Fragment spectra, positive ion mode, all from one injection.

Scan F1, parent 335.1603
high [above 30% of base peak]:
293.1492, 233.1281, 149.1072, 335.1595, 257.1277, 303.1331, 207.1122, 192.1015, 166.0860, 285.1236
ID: C17H23N2O5+; most likely C17H22N2O5 as [M+H]+. No structure assigned. Retention 5.0 min.
Possible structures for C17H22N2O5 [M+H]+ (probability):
- COC(=O)C(C)(Cc1ccc(NC(=O)CC(C)=O)cc1)NC(C)=O, p=0.23
- not listed, p=0.77
Fragment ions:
- 149.1072 C9H13N2+
- 166.0860 C9H12NO2+
- 192.1015 C11H14NO2+
- 207.1122 C11H15N2O2+
- 233.1281 C13H17N2O2+
- 257.1277 C15H17N2O2+
- 285.1236 C16H17N2O3+
- 293.1492 C15H21N2O4+
- 303.1331 C16H19N2O4+
- 335.1595 C17H23N2O5+ precursor

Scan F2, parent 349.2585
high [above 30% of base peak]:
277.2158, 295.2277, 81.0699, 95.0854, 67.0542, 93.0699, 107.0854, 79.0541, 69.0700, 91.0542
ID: C18H37O6+; most likely C18H36O6 as [M+H]+. No structure assigned. Likely class: Fatty Acyls. Retention 5.0 min.
Possible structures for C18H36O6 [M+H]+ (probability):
- 9,10,12,13-Tetrahydroxyoctadecanoic acid, CCCCCC(O)C(O)CC(O)C(O)CCCCCCCC(=O)O, p=0.19
- O=C(O)CCCCCCCC(O)CCC(O)C(O)CCCCCO (in silico), p=0.05
- not listed, p=0.76
Fragment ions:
- 67.0542 C5H7+
- 69.0700 C5H9+
- 79.0541 C6H7+
- 81.0699 C6H9+
- 91.0542 C7H7+
- 93.0699 C7H9+
- 95.0854 C7H11+
- 107.0854 C8H11+
- 277.2158 C18H29O2+
- 295.2277 C18H31O3+

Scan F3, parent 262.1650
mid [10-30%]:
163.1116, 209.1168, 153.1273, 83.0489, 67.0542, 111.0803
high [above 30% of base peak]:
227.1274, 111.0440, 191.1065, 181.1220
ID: C12H24NO5+; most likely C12H20O5 as [M+NH4]+. No structure assigned. Retention 5.0 min.
Possible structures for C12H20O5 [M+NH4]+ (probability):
- 4-Oxododecanedioic acid, O=C(O)CCCCCCCC(=O)CCC(=O)O, p=0.30
- 6-Oxododecanedioic acid, O=C(O)CCCCCC(=O)CCCCC(=O)O, p=0.04
- not listed, p=0.66
Fragment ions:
- 67.0542 C5H7+
- 83.0489 C5H7O+
- 111.0440 C6H7O2+
- 111.0803 C7H11O+
- 153.1273 C10H17O+
- 163.1116 C11H15O+
- 181.1220 C11H17O2+
- 191.1065 C12H15O2+
- 209.1168 C12H17O3+
- 227.1274 C12H19O4+

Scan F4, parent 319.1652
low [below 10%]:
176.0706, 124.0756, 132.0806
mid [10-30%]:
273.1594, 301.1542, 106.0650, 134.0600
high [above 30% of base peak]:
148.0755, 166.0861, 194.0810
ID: C17H23N2O4+; most likely C17H22N2O4 as [M+H]+. No structure assigned. Retention 5.0 min.
Fragment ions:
- 106.0650 C7H8N+
- 124.0756 C7H10NO+
- 132.0806 C9H10N+
- 134.0600 C8H8NO+
- 148.0755 C9H10NO+
- 166.0861 C9H12NO2+
- 176.0706 C10H10NO2+
- 194.0810 C10H12NO3+
- 273.1594 C16H21N2O2+
- 301.1542 C17H21N2O3+

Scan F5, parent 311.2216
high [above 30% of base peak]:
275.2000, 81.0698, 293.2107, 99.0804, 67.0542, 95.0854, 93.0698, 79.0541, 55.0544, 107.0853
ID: Composition C18H31O4+; not identified further. Retention 5.0 min.
Fragment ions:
- 55.0544 C4H7+
- 67.0542 C5H7+
- 79.0541 C6H7+
- 81.0698 C6H9+
- 93.0698 C7H9+
- 95.0854 C7H11+
- 99.0804 C6H11O+
- 107.0853 C8H11+
- 275.2000 C18H27O2+
- 293.2107 C18H29O3+

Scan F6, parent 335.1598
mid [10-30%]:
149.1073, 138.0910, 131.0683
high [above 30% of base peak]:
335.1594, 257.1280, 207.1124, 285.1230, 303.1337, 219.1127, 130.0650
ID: Best ion formula, uncertain: C17H23N2O5+. Retention 5.0 min.
Fragment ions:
- 130.0650 C9H8N+
- 138.0910 C8H12NO+
- 149.1073 C9H13N2+
- 207.1124 C11H15N2O2+
- 219.1127 C12H15N2O2+
- 257.1280 C15H17N2O2+
- 285.1230 C16H17N2O3+
- 303.1337 C16H19N2O4+
- 335.1594 C17H23N2O5+ precursor

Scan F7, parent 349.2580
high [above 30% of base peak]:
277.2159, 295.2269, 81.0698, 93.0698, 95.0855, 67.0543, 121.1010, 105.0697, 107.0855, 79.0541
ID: C18H37O6+; most likely C18H36O6 as [M+H]+. No structure assigned. Likely class: Fatty Acyls. Retention 5.0 min.
Possible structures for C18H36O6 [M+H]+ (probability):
- 9,10,12,13-Tetrahydroxyoctadecanoic acid, CCCCCC(O)C(O)CC(O)C(O)CCCCCCCC(=O)O, p=0.19
- O=C(O)CCCCCCCC(O)CCC(O)C(O)CCCCCO (in silico), p=0.05
- not listed, p=0.76
Fragment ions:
- 67.0543 C5H7+
- 79.0541 C6H7+
- 81.0698 C6H9+
- 93.0698 C7H9+
- 95.0855 C7H11+
- 105.0697 C8H9+
- 107.0855 C8H11+
- 121.1010 C9H13+
- 277.2159 C18H29O2+
- 295.2269 C18H31O3+

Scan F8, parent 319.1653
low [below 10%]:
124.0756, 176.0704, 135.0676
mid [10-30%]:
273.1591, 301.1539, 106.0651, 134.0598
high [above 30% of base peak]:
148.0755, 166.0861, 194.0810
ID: C17H23N2O4+; most likely C17H22N2O4 as [M+H]+. No structure assigned. Retention 5.0 min.
Fragment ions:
- 106.0651 C7H8N+
- 124.0756 C7H10NO+
- 134.0598 C8H8NO+
- 148.0755 C9H10NO+
- 166.0861 C9H12NO2+
- 176.0704 C10H10NO2+
- 194.0810 C10H12NO3+
- 273.1591 C16H21N2O2+
- 301.1539 C17H21N2O3+

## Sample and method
Species: Mus musculus
Mass spectrometer: Q Exactive
Study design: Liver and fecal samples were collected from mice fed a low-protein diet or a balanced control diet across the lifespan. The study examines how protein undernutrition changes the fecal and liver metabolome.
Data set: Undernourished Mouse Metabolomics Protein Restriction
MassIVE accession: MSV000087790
